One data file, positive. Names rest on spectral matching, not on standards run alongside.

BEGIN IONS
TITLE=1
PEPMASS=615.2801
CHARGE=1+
70.0655 100 C4H8N+
247.1114 97
129.1024 29 C6H13N2O+
150.0584 18 C5H12NO2S+
84.0810 18 C5H10N+
240.1346 12 C11H18N3O3+
222.1238 11 C11H16N3O2+
181.0974 7 C9H13N2O2+
195.1125 7 C10H15N2O2+
205.0981 6 C11H13N2O2+
369.1776 6 C16H25N4O6+
209.0927 5 C10H13N2O3+
86.0965 5 C5H12N+
351.1663 5
286.1393 4 C12H20N3O5+
133.0317 4 C5H9O2S+
84.0446 4
104.0531 3
139.0869 3
102.0550 2
223.1071 2
615.2842 2 C26H43N6O9S+ precursor
END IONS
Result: Likely formula C26H42N6O9S ([M+H]+, ion C26H43N6O9S+). Likely class: Polypeptides. tR 1.4 min.
Structure candidates for C26H42N6O9S [M+H]+, most likely first: CSCCC(NC(=O)C1CCCN1C(=O)C(CCC(=O)O)NC(=O)C(CCCCN)NC(=O)C1CCC(=O)N1)C(=O)O (in silico) (0.21); other (0.79)

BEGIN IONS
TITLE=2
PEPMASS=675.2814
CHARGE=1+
70.0655 100 C4H8N+
332.1456 67 C13H22N3O7+
185.0923 27 C8H13N2O3+
235.0927 26 C8H15N2O6+
72.0811 25 C4H10N+
157.0975 20 C7H13N2O2+
245.0772 16 C9H13N2O6+
227.0665 9 C9H11N2O5+
199.0717 8 C8H11N2O4+
217.0823 6 C8H13N2O5+
116.0706 5 C5H10NO2+
148.0607 5 C5H10NO4+
314.1344 5 C13H20N3O6+
84.0446 3
181.0611 3
167.0818 3
102.0552 3
298.1419 2
344.1459 2
86.0968 2
235.0683 2
203.1030 2
END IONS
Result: The ion is C27H43N6O14+. tR 1.4 min.

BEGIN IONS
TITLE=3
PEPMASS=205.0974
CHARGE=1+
188.0707 100 C11H10NO2+ (loss of NH3)
146.0601 77 C9H8NO+ (loss of C2H5NO)
144.0809 12 C10H10N+ (loss of CH3NO2)
159.0918 8 C10H11N2+ (loss of CH2O2)
118.0651 8 C8H8N+ (loss of C3H5NO2)
132.0808 5 C9H10N+ (loss of C2H3NO2)
170.0602 4 C11H8NO+ (loss of H2O + NH3)
205.0974 1 C11H13N2O2+ precursor
END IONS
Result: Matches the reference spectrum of Tryptophan. Formula C11H12N2O2, ion [M+H]+, structure NC(Cc1c[nH]c2ccccc12)C(=O)O. Could also be O=C(O)CNCc1c[nH]c2ccccc12. Belongs to Organoheterocyclic compounds / Indoles and derivatives. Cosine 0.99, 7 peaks. tR 1.4 min.

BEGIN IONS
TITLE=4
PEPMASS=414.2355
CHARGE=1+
244.1295 100 C10H18N3O4+
70.0655 50 C4H8N+
147.0766 34 C5H11N2O3+
143.1181 11 C7H15N2O+
86.0966 11 C5H12N+
130.0500 9 C5H8NO3+
227.1030 8 C10H15N2O4+
72.0811 7 C4H10N+
183.1495 5 C10H19N2O+
155.0818 4 C7H11N2O2+
226.1191 3
127.0865 3
286.1762 2
129.1023 2
311.2069 2
84.0444 2
173.0922 2
101.0710 2
171.1495 2
86.0601 1
115.0868 1
414.2318 1 C18H32N5O6+ precursor
END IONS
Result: Likely formula C18H31N5O6 ([M+H]+, ion C18H32N5O6+). Likely class: Polypeptides. tR 1.4 min.
Structure candidates for C18H31N5O6 [M+H]+, most likely first: CC(C)CC(NC(=O)CN)C(=O)N1CCCC1C(=O)NC(CCC(N)=O)C(=O)O (in silico) (0.06); CCC(C)C(NC(=O)CN)C(=O)N1CCCC1C(=O)NC(CCC(N)=O)C(=O)O (in silico) (0.05); other (0.89)

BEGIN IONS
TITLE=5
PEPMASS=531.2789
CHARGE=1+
361.1718 100 C14H25N4O7+
171.0765 84 C7H11N2O3+
86.0602 65 C4H8NO+
343.1614 62 C14H23N4O6+
173.0922 56 C7H13N2O3+
86.0965 39 C5H12N+
70.0655 34 C4H8N+
143.0817 34 C6H11N2O2+
272.1245 34 C11H18N3O5+
143.1185 29 C7H15N2O+
191.1024 28 C7H15N2O4+
230.1141 27 C9H16N3O4+
72.0812 24 C4H10N+
74.0605 24 C3H8NO+
159.0765 17 C6H11N2O3+
129.1024 14 C6H13N2O+
171.1133 12 C8H15N2O2+
84.0811 12 C5H10N+
127.0867 11 C6H11N2O+
226.1195 10 C10H16N3O3+
110.0712 10 C5H8N3+
228.0980 9 C9H14N3O4+
END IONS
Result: Likely formula C22H38N6O9 ([M+H]+, ion C22H39N6O9+). Likely class: Carboxylic acids and derivatives. tR 1.4 min.

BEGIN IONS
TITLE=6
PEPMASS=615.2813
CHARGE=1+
70.0656 100 C4H8N+
247.1115 95
129.1024 32 C6H13N2O+
150.0585 18 C5H12NO2S+
84.0810 16 C5H10N+
222.1239 13 C11H16N3O2+
240.1344 10 C11H18N3O3+
181.0975 9 C9H13N2O2+
209.0923 7 C10H13N2O3+
195.1131 6 C10H15N2O2+
205.0975 5 C11H13N2O2+
351.1669 5 C16H23N4O5+
369.1770 5 C16H25N4O6+
84.0446 5 C4H6NO+
104.0529 4 C4H10NS+
102.0552 4 C4H8NO2+
133.0318 4
139.0868 3
286.1406 3
86.0967 2
153.1027 2
56.0501 2
END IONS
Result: Likely formula C26H42N6O9S ([M+H]+, ion C26H43N6O9S+). Likely class: Polypeptides. tR 1.5 min.
Structure candidates for C26H42N6O9S [M+H]+, most likely first: CSCCC(NC(=O)C1CCCN1C(=O)C(CCC(=O)O)NC(=O)C(CCCCN)NC(=O)C1CCC(=O)N1)C(=O)O (in silico) (0.21); other (0.79)

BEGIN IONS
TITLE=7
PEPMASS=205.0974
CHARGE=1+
188.0706 100 C11H10NO2+ (loss of NH3)
146.0600 77 C9H8NO+ (loss of C2H5NO)
144.0809 12 C10H10N+ (loss of CH3NO2)
159.0917 8 C10H11N2+ (loss of CH2O2)
118.0651 8 C8H8N+ (loss of C3H5NO2)
132.0808 4 C9H10N+ (loss of C2H3NO2)
170.0601 4 C11H8NO+ (loss of H2O + NH3)
205.0972 1 C11H13N2O2+ precursor
END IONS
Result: Putatively Tryptophan (C11H12N2O2, [M+H]+): NC(Cc1c[nH]c2ccccc12)C(=O)O Ambiguous: O=C(O)CNCc1c[nH]c2ccccc12 fits too. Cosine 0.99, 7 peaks. tR 1.5 min.

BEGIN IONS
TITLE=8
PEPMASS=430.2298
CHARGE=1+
302.1714 100 C13H24N3O5+
86.0602 83 C4H8NO+
171.0766 44 C7H11N2O3+
143.0817 25 C6H11N2O2+
70.0655 14 C4H8N+
86.0966 13 C5H12N+
189.1238 9 C8H17N2O3+
101.0709 7 C4H9N2O+
129.1022 5 C6H13N2O+
68.0499 4 C4H6N+
260.1259 4
84.0809 4
143.1179 3
129.0659 3
284.1627 3
189.0871 3
132.1020 3
155.0814 2
203.1024 2
127.0864 2
72.0811 2
147.0764 2
END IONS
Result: Likely formula C18H31N5O7 ([M+H]+, ion C18H32N5O7+). tR 1.5 min.

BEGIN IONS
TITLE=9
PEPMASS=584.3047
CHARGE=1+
127.0867 100 C6H11N2O+
70.0655 81 C4H8N+
155.0818 37 C7H11N2O2+
171.0767 19 C7H11N2O3+
86.0603 16 C4H8NO+
244.1293 12 C10H18N3O4+
147.0767 11 C5H11N2O3+
438.2375 8
86.0967 7 C5H12N+
268.1295 7 C12H18N3O4+
325.1516 6 C14H21N4O5+
195.1495 5 C11H19N2O+
414.1990 5 C17H28N5O7+
410.2397 5
143.0817 4 C6H11N2O2+
256.1660 4 C12H22N3O3+
130.0499 4
584.3029 4 C25H42N7O9+ precursor
430.2302 3
228.0979 3
187.1080 3
260.1611 3
END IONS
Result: Likely formula C25H41N7O9 ([M+H]+, ion C25H42N7O9+). Likely class: Polypeptides. tR 1.5 min.
Structure candidates for C25H41N7O9 [M+H]+, most likely first: CC(C)CC(NC(=O)CNC(=O)C1CC(O)CN1C(=O)C1CCCN1C(=O)CN)C(=O)NC(CCC(N)=O)C(=O)O (in silico) (0.08); CCC(C)C(NC(=O)CNC(=O)C1CC(O)CN1C(=O)C1CCCN1C(=O)CN)C(=O)NC(CCC(N)=O)C(=O)O (in silico) (0.04); other (0.88)

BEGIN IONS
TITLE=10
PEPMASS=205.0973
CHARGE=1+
188.0707 100 C11H10NO2+ (loss of NH3)
146.0601 76 C9H8NO+ (loss of C2H5NO)
144.0809 12 C10H10N+ (loss of CH3NO2)
159.0918 8 C10H11N2+ (loss of CH2O2)
118.0651 8 C8H8N+ (loss of C3H5NO2)
132.0808 4 C9H10N+ (loss of C2H3NO2)
170.0602 4 C11H8NO+ (loss of H2O + NH3)
205.0973 1 C11H13N2O2+ precursor
END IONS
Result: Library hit: Tryptophan; C11H12N2O2; [M+H]+; NC(Cc1c[nH]c2ccccc12)C(=O)O. The isomer O=C(O)CNCc1c[nH]c2ccccc12 fits about as well. Compound class: Indoles and derivatives. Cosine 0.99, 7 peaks. tR 1.6 min.

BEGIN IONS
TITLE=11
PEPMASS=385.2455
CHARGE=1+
70.0655 100 C4H8N+
215.1393 85 C10H19N2O3+
286.1765 17 C13H24N3O4+ (loss of C5H9NO)
86.0966 17 C5H12N+
169.1337 17 C9H17N2O+
127.0867 14 C6H11N2O+
183.1494 14 C10H19N2O+
272.1609 12 C12H22N3O4+
155.0816 12 C7H11N2O2+
197.1287 11 C10H17N2O2+
385.2452 11 C18H33N4O5+ precursor
211.1444 9 C11H19N2O2+
72.0811 8 C4H10N+
189.1236 5 C8H17N2O3+
143.1181 3
171.1127 2
110.0711 2
173.0921 2
310.2133 2
120.0807 1
98.0602 1
84.0809 1
END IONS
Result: Likely formula C18H32N4O5 ([M+H]+, ion C18H33N4O5+). Likely class: Polypeptides. tR 1.6 min.

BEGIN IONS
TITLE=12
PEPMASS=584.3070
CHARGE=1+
70.0655 100 C4H8N+
127.0867 88 C6H11N2O+
155.0818 34 C7H11N2O2+
171.0765 25 C7H11N2O3+
244.1297 24 C10H18N3O4+
86.0602 19 C4H8NO+
414.1986 13 C17H28N5O7+
86.0967 13 C5H12N+
147.0763 13 C5H11N2O3+
143.0814 11 C6H11N2O2+
195.1495 7 C11H19N2O+
187.1083 6 C8H15N2O3+
325.1511 5 C14H21N4O5+
130.0498 5 C5H8NO3+
410.2404 4
430.2303 4 C18H32N5O7+
260.1242 4 C10H18N3O5+
438.2339 4
284.1604 3
268.1302 3
457.8302 3
334.8116 3
END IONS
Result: Likely formula C25H41N7O9 ([M+H]+, ion C25H42N7O9+). Likely class: Polypeptides. tR 1.6 min.
Structure candidates for C25H41N7O9 [M+H]+, most likely first: CC(C)CC(NC(=O)CNC(=O)C1CC(O)CN1C(=O)C1CCCN1C(=O)CN)C(=O)NC(CCC(N)=O)C(=O)O (in silico) (0.08); CCC(C)C(NC(=O)CNC(=O)C1CC(O)CN1C(=O)C1CCCN1C(=O)CN)C(=O)NC(CCC(N)=O)C(=O)O (in silico) (0.04); other (0.88)

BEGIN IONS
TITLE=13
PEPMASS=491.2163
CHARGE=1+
229.1550 100 C11H21N2O3+
70.0655 52 C4H8N+
182.0450 44 C8H8NO4+
263.0698 11
171.0768 8 C7H11N2O3+
101.0233 7 C4H5O3+
183.1494 6 C10H19N2O+
86.0964 5 C5H12N+
164.0340 5 C8H6NO3+
246.0428 4 C9H12NO5S+
56.0501 4 C3H6N+
154.0498 3
120.0811 3
136.0395 2
153.0665 2
181.0610 2
74.0605 2
127.0867 2
88.0396 2
221.0594 2
216.1229 1
84.0446 1
END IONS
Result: The ion is C20H35N4O8S+. Likely class: Polypeptides. tR 1.6 min.

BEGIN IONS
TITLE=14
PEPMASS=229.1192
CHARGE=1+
116.0707 100 C5H10NO2+
183.1129 68 C9H15N2O2+ (loss of CH2O2)
86.0965 60 C5H12N+
72.0811 52 C4H10N+
70.0655 41 C4H8N+
84.0445 34 C4H6NO+
211.1079 30 C10H15N2O3+ (loss of H2O)
118.0863 19 C5H12NO2+
141.1023 11 C7H13N2O+ (loss of C3H4O3)
155.1180 7 C8H15N2O+ (loss of C2H2O3)
229.1198 7 C10H17N2O4+ precursor
138.0913 7 C8H12NO+ (loss of C2H5NO3)
169.0973 6 C8H13N2O2+ (loss of C2H4O2)
85.0398 3
113.0346 3
146.0598 2
69.0702 2
188.0710 2
181.0971 2
113.1075 2
55.0547 2
212.1114 1
END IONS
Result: The ion is C10H17N2O4+. Likely class: Carboxylic acids and derivatives. May be an in-source fragment. tR 1.6 min.

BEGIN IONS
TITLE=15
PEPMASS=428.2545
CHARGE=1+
70.0655 100 C4H8N+
155.0816 38 C7H11N2O2+
329.1826 27
72.0811 26 C4H10N+
197.1284 21 C10H17N2O2+
169.1335 21 C9H17N2O+
254.1498 18 C12H20N3O3+
244.1293 16 C10H18N3O4+
428.2520 16 C24H34N3O4+ precursor
173.0922 15 C7H13N2O3+
86.0966 14 C5H12N+
129.1024 12 C6H13N2O+
187.1077 9 C8H15N2O3+
147.0767 8 C5H11N2O3+
272.1622 8
157.0972 7 C7H13N2O2+
110.0715 7 C5H8N3+
325.2238 7
127.0868 6 C6H11N2O+
175.1080 6 C7H15N2O3+
226.1553 6 C11H20N3O2+
84.0809 5 C5H10N+
END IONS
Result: Formula only (level 4): C24H33N3O4, [M+H]+. tR 1.6 min.

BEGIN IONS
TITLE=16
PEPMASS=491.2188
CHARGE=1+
229.1549 100 C11H21N2O3+
70.0655 53 C4H8N+
182.0450 45 C8H8NO4+
263.0698 11
171.0769 9 C7H11N2O3+
246.0437 7 C9H12NO5S+
101.0232 6 C4H5O3+
183.1497 5 C10H19N2O+
86.0968 4 C5H12N+
164.0345 3
56.0500 3
154.0499 3
120.0808 3
199.0711 2
136.0392 2
221.0596 2
72.0811 2
132.1023 2
74.0604 1
181.0611 1
55.0184 1
127.0868 1
END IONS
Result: The ion is C20H35N4O8S+. Likely class: Polypeptides. tR 1.6 min.

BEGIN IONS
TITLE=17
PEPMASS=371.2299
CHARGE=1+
129.1024 100 C6H13N2O+
240.1346 33 C11H18N3O3+
371.2297 28 C17H31N4O5+ precursor
84.0810 21 C5H10N+
222.1242 12 C11H16N3O2+
258.1452 11 C11H20N3O4+
86.0966 10 C5H12N+
70.0655 9 C4H8N+
136.0760 6 C8H10NO+
147.0769 5 C5H11N2O3+
84.0446 5 C4H6NO+
130.0501 5 C5H8NO3+
215.1394 4 C10H19N2O3+
139.0866 3
223.1086 3
72.0811 3
195.1131 3
132.1021 2
155.0816 2
272.1611 2
197.1286 2
353.2191 1
END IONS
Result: The ion is C17H31N4O5+. tR 1.6 min.
Structure candidates, most likely first: Glu-Lys-Leu, CC(C)CC(NC(=O)C(CCCCN)NC(=O)C(N)CCC(=O)O)C(=O)O as [M+H-H2O]+ (0.06); CC(C)CC(NC(=O)C(CCCCN)NC(=O)C1CCC(=O)N1)C(=O)O as [M+H]+ (in silico) (0.04); Glu-Lys-Ile, CCC(C)C(NC(=O)C(CCCCN)NC(=O)C(N)CCC(=O)O)C(=O)O as [M+H-H2O]+ (0.04); other (0.86)

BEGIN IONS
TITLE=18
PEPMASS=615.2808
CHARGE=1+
70.0655 100 C4H8N+
247.1114 94
129.1024 30 C6H13N2O+
150.0586 20 C5H12NO2S+
116.0708 19 C5H10NO2+
84.0810 14 C5H10N+
86.0965 11 C5H12N+
222.1242 10 C11H16N3O2+
229.1551 10 C11H21N2O3+
181.0980 9 C9H13N2O2+
240.1352 8 C11H18N3O3+
369.1772 7 C16H25N4O6+
227.8698 6
212.1069 6
195.1126 6 C10H15N2O2+
205.0979 6 C11H13N2O2+
213.1582 5
185.1653 5 C10H21N2O+
510.5533 5
168.0218 5
93.1203 4
END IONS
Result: Likely formula C26H42N6O9S ([M+H]+, ion C26H43N6O9S+). tR 1.6 min.
Structure candidates for C26H42N6O9S [M+H]+, most likely first: CSCCC(NC(=O)C1CCCN1C(=O)C(CCC(=O)O)NC(=O)C(CCCCN)NC(=O)C1CCC(=O)N1)C(=O)O (in silico) (0.21); other (0.79)

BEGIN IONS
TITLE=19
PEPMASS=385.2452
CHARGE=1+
70.0655 100 C4H8N+
215.1394 89 C10H19N2O3+
86.0966 20 C5H12N+
169.1336 17 C9H17N2O+
286.1764 17 C13H24N3O4+ (loss of C5H9NO)
127.0867 16 C6H11N2O+
183.1494 14 C10H19N2O+
272.1609 14 C12H22N3O4+
155.0817 13 C7H11N2O2+
197.1286 10 C10H17N2O2+
385.2452 10 C18H33N4O5+ precursor
211.1444 9 C11H19N2O2+
72.0811 7 C4H10N+
189.1234 4 C8H17N2O3+
143.1183 3
171.1131 3
310.2127 2
339.2392 2
268.1660 2
116.0707 1
98.0601 1
254.1508 1
END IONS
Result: Likely formula C18H32N4O5 ([M+H]+, ion C18H33N4O5+). Likely class: Polypeptides. tR 1.7 min.

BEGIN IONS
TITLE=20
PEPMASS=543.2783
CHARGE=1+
70.0655 100 C4H8N+
373.1722 54 C15H25N4O7+
226.1190 45 C10H16N3O3+
115.0868 22 C5H11N2O+
143.1183 15 C7H15N2O+
258.1092 13 C10H16N3O5+
86.0969 11 C5H12N+
259.0936 10
198.1246 9 C9H16N3O2+
244.1305 8
241.0830 6
129.1028 5 C6H13N2O+
110.0717 5 C5H8N3+
356.1488 4 C20H22NO5+
84.0447 4 C4H6NO+
187.1078 4 C8H15N2O3+
86.0601 4
84.0814 4
130.0501 3
276.1182 3
72.0813 3
389.1866 3
END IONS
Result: Likely formula C23H38N6O9 ([M+H]+, ion C23H39N6O9+). tR 1.7 min.
Structure candidates for C23H38N6O9 [M+H]+, most likely first: CCC(C)C(NC(=O)CN)C(=O)N1CCCC1C(=O)NC(CCC(N)=O)C(=O)NC(CCC(=O)O)C(=O)O (in silico) (0.10); CC(C)CC(NC(=O)CN)C(=O)N1CCCC1C(=O)NC(CCC(N)=O)C(=O)NC(CCC(=O)O)C(=O)O (in silico) (0.07); other (0.83)

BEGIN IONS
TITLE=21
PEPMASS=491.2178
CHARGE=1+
229.1550 100 C11H21N2O3+
70.0655 53 C4H8N+
182.0450 39 C8H8NO4+
263.0703 12
171.0769 9 C7H11N2O3+
183.1492 7 C10H19N2O+
246.0434 6 C9H12NO5S+
101.0233 6 C4H5O3+
164.0344 4 C8H6NO3+
56.0500 3
86.0968 3
154.0499 3
199.0712 2
136.0396 2
181.0610 2
176.0376 2
221.0592 1
84.0808 1
407.2376 1
END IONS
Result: The ion is C20H35N4O8S+. Likely class: Polypeptides. tR 1.7 min.

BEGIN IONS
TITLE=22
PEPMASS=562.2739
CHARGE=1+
72.0812 100 C4H10N+
86.0966 81 C5H12N+
197.1287 53 C10H17N2O2+
173.1288 32 C8H17N2O2+
215.1032 31 C9H15N2O4+
187.1441 30 C9H19N2O2+
215.1385 24 C10H19N2O3+
249.0719 21 C8H13N2O7+
70.0655 20 C4H8N+
296.1974 19 C15H26N3O3+
142.1229 12 C8H16NO+
187.1081 12 C8H15N2O3+
201.1231 11 C9H17N2O3+
348.1408 10 C13H22N3O8+
169.0979 9 C8H13N2O2+
134.0449 8 C4H8NO4+
231.0618 6 C8H11N2O6+
55.0548 5 C4H7+
74.0605 4
316.1514 4
101.0712 4
183.1495 3
END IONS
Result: Likely formula C23H39N5O11 ([M+H]+, ion C23H40N5O11+). tR 1.7 min.
Structure candidates for C23H39N5O11 [M+H]+, most likely first: CCC(C)C(N)C(=O)NC(C(=O)NC(C(=O)NC(CC(=O)O)C(=O)NC(CC(=O)O)C(=O)O)C(C)C)C(C)O (in silico) (0.17); other (0.83)

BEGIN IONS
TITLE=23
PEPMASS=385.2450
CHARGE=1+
70.0655 100 C4H8N+
215.1393 91 C10H19N2O3+
286.1763 25 C13H24N3O4+ (loss of C5H9NO)
169.1337 21 C9H17N2O+
183.1494 19 C10H19N2O+
86.0966 19 C5H12N+
127.0867 16 C6H11N2O+
197.1285 15 C10H17N2O2+
155.0816 13 C7H11N2O2+
385.2449 13 C18H33N4O5+ precursor
211.1444 12 C11H19N2O2+
272.1608 12 C12H22N3O4+
72.0811 9 C4H10N+
189.1234 6 C8H17N2O3+
310.2130 3
171.1130 2
143.1180 2
268.1658 2
339.2393 2
98.0600 2
126.0551 1
254.1497 1
END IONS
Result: Likely formula C18H32N4O5 ([M+H]+, ion C18H33N4O5+). Likely class: Polypeptides. tR 1.8 min.

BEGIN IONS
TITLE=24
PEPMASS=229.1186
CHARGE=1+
183.1130 100 C9H15N2O2+ (loss of CH2O2)
72.0811 81 C4H10N+
84.0446 67 C4H6NO+
118.0863 55 C5H12NO2+
70.0655 26 C4H8N+
211.1080 14 C10H15N2O3+ (loss of H2O)
229.1188 13 C10H17N2O4+ precursor
155.1180 9 C8H15N2O+ (loss of C2H2O3)
138.0915 9 C8H12NO+ (loss of C2H5NO3)
141.1024 8 C7H13N2O+ (loss of C3H4O3)
169.0972 4
55.0548 3
86.0966 2
85.0398 2
116.0706 2
113.0347 2
181.0973 2
113.1074 2
212.1110 1
84.0808 1
END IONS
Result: The ion is C10H17N2O4+. Likely class: Carboxylic acids and derivatives. May be an in-source fragment. tR 1.8 min.

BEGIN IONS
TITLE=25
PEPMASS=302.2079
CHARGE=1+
143.1181 100 C7H15N2O+
72.0811 59 C4H10N+
171.1130 33 C8H15N2O2+
86.0966 22 C5H12N+
70.0655 9 C4H8N+
223.9441 9
132.1020 8 C6H14NO2+
157.1338 8 C8H17N2O+
62.0189 7
185.1288 3
231.1707 2
261.1241 2
189.1234 2
161.9436 2
55.0548 2
136.0756 1
100.0759 1
203.1393 1
129.1024 1
84.0810 1
END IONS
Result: Likely formula C14H27N3O4 ([M+H]+, ion C14H28N3O4+). tR 1.8 min.
Structure candidates for C14H27N3O4 [M+H]+, most likely first: Ala-Val-Ile, CCC(C)C(NC(=O)C(NC(=O)C(C)N)C(C)C)C(=O)O (0.18); Ala-Val-Leu, CC(C)CC(NC(=O)C(NC(=O)C(C)N)C(C)C)C(=O)O (0.12); other (0.70)

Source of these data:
Mass spectrometer: Q Exactive
Preparation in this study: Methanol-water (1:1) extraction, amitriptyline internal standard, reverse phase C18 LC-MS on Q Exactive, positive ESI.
Sample: setting: anaerobic; medium: diluted BHI; run type: medium control; treatment: none (BHI only); extract: methanol-water (1:1); method: C18 reverse phase, positive ESI, Q Exactive; time: 12 h
Data set: Bacteroides thetaiotaomicron
Accession: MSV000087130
